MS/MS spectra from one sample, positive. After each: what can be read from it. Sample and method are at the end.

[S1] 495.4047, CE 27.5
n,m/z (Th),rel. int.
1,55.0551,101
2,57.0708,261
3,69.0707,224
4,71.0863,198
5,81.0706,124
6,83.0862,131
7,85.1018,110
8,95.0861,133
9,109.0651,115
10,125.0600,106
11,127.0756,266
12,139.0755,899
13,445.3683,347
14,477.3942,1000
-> Ion formula C30H55O5+; adduct and structure open. (p = 0.99).
Peak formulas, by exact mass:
55.0551: C4H7+
57.0708: C4H9+
69.0707: C5H9+
71.0863: C5H11+
81.0706: C6H9+
83.0862: C6H11+
85.1018: C6H13+
95.0861: C7H11+
109.0651: C7H9O+
125.0600: C7H9O2+
127.0756: C7H11O2+
139.0755: C8H11O2+
445.3683: C29H49O3+
477.3942: C30H53O4+

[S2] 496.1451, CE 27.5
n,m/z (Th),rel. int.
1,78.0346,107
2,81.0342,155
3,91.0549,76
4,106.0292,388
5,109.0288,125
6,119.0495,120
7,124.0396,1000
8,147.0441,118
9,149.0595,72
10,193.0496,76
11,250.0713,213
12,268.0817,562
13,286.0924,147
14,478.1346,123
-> Ion formula C22H26NO12+; adduct and structure open. Class: Prenol lipids. (p = 1.00).
Peak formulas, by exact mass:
78.0346: C5H4N+
81.0342: C5H5O+
91.0549: C7H7+
106.0292: C6H4NO+
109.0288: C6H5O2+
119.0495: C8H7O+
124.0396: C6H6NO2+
147.0441: C9H7O2+
149.0595: C9H9O2+
193.0496: C10H9O4+
250.0713: C12H12NO5+
268.0817: C12H14NO6+
286.0924: C12H16NO7+
478.1346: C22H24NO11+

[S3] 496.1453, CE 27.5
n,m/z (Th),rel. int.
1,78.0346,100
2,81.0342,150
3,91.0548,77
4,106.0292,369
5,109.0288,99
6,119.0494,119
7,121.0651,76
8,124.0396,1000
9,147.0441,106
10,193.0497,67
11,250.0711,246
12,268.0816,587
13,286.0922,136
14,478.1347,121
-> Ion formula C22H26NO12+; adduct and structure open. (p = 1.00).
Peak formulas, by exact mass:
78.0346: C5H4N+
81.0342: C5H5O+
91.0548: C7H7+
106.0292: C6H4NO+
109.0288: C6H5O2+
119.0494: C8H7O+
121.0651: C8H9O+
124.0396: C6H6NO2+
147.0441: C9H7O2+
193.0497: C10H9O4+
250.0711: C12H12NO5+
268.0816: C12H14NO6+
286.0922: C12H16NO7+
478.1347: C22H24NO11+

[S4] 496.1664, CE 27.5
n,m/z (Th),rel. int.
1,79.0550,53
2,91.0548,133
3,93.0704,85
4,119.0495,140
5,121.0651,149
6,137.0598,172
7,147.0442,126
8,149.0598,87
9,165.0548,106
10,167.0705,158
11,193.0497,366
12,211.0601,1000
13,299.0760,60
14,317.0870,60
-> Best ion formula, uncertain: C19H30NO14+. Class: Prenol lipids. (p = 0.83).
Peak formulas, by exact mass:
79.0550: C6H7+
91.0548: C7H7+
93.0704: C7H9+
119.0495: C8H7O+
121.0651: C8H9O+
137.0598: C8H9O2+
147.0442: C9H7O2+
149.0598: C9H9O2+
165.0548: C9H9O3+
167.0705: C9H11O3+
193.0497: C10H9O4+
211.0601: C10H11O5+
299.0760: C13H15O8+
317.0870: C13H17O9+

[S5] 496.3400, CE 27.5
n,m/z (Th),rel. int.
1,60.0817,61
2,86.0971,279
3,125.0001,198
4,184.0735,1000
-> Lipid: LPC 16:0 (C24H50NO7P, [M+H]+). Branching and the place of the chain on the backbone are not determined.
Peak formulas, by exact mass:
60.0817: C3H10N+
86.0971: C5H12N+
125.0001: C2H6O4P+
184.0735: C5H15NO4P+

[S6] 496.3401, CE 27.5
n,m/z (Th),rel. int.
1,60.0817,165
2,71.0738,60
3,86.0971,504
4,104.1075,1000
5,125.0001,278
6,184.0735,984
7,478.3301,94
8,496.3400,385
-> lysophosphatidylcholine; LPC 16:0; C24H50NO7P; [M+H]+.
Peak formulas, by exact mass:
60.0817: C3H10N+
86.0971: C5H12N+
104.1075: C5H14NO+
125.0001: C2H6O4P+
184.0735: C5H15NO4P+
478.3301: C24H49NO6P+
496.3400: C24H51NO7P+ precursor

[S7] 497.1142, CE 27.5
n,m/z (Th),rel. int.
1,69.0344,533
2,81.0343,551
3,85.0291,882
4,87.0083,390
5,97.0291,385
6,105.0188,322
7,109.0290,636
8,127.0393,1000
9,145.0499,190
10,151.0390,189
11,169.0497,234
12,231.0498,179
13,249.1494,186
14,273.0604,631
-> Best ion formula, uncertain: C18H25O16+. (p = 0.77).
Peak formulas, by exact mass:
69.0344: C4H5O+
81.0343: C5H5O+
85.0291: C4H5O2+
87.0083: C3H3O3+
97.0291: C5H5O2+
105.0188: C3H5O4+
109.0290: C6H5O2+
127.0393: C6H7O3+
145.0499: C6H9O4+
151.0390: C8H7O3+
169.0497: C8H9O4+
231.0498: C9H11O7+
273.0604: C11H13O8+

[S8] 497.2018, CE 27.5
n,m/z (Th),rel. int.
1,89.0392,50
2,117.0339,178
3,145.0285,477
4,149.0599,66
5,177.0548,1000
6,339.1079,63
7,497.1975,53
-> Ion formula C24H33O11+; adduct and structure open. (p = 0.99).
Peak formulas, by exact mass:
89.0392: C7H5+
117.0339: C8H5O+
145.0285: C9H5O2+
149.0599: C9H9O2+
177.0548: C10H9O3+
339.1079: C16H19O8+
497.1975: C24H33O11+ precursor

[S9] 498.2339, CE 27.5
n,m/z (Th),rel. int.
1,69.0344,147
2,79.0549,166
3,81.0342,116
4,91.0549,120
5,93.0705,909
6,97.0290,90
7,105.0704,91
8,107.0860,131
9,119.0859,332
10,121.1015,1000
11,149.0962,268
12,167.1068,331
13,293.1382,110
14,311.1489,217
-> Ion C24H36NO10+, likely [M+NH4]+ of C24H32O10; structure open. Class: Saccharolipids. (p = 0.99).
Peak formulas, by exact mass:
69.0344: C4H5O+
79.0549: C6H7+
81.0342: C5H5O+
91.0549: C7H7+
93.0705: C7H9+
97.0290: C5H5O2+
105.0704: C8H9+
107.0860: C8H11+
119.0859: C9H11+
121.1015: C9H13+
149.0962: C10H13O+
167.1068: C10H15O2+
293.1382: C16H21O5+
311.1489: C16H23O6+

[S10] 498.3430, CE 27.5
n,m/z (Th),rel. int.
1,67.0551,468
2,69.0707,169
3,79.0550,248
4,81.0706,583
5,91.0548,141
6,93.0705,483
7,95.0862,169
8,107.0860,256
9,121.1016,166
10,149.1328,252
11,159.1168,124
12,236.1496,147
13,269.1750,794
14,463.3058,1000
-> Ion C27H48NO7+, likely [M+NH4]+ of C27H44O7; structure open. (p = 0.99).
Peak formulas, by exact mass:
67.0551: C5H7+
69.0707: C5H9+
79.0550: C6H7+
81.0706: C6H9+
91.0548: C7H7+
93.0705: C7H9+
95.0862: C7H11+
107.0860: C8H11+
121.1016: C9H13+
149.1328: C11H17+
159.1168: C12H15+
236.1496: C10H22NO5+
269.1750: C15H25O4+
463.3058: C27H43O6+

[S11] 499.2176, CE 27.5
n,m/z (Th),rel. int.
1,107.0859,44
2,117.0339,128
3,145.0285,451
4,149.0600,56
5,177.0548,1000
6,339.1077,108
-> Ion formula C24H35O11+; adduct and structure open. (p = 1.00).
Peak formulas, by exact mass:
107.0859: C8H11+
117.0339: C8H5O+
145.0285: C9H5O2+
149.0600: C9H9O2+
177.0548: C10H9O3+
339.1077: C16H19O8+

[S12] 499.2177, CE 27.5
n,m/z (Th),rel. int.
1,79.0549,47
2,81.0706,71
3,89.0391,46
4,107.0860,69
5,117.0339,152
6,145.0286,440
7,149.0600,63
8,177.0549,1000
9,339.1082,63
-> Ion C24H35O11+, likely [M+H]+ of C24H34O11; structure open. (p = 0.92).
Peak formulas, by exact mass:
79.0549: C6H7+
81.0706: C6H9+
89.0391: C7H5+
107.0860: C8H11+
117.0339: C8H5O+
145.0286: C9H5O2+
149.0600: C9H9O2+
177.0549: C10H9O3+
339.1082: C16H19O8+
Candidates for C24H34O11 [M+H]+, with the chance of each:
COc1cc(C=CC(=O)OCC2OC(OCCC3(O)CCC(O)CC3)C(O)C(O)C2O)ccc1O (in silico), p=0.15
other, p=0.85

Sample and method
Source given for the study: Forsythia viridissima
Mass spectrometer: Q Exactive
Study: Reference metabolome of Forsythia viridissima, several tissues, redundant spectra removed
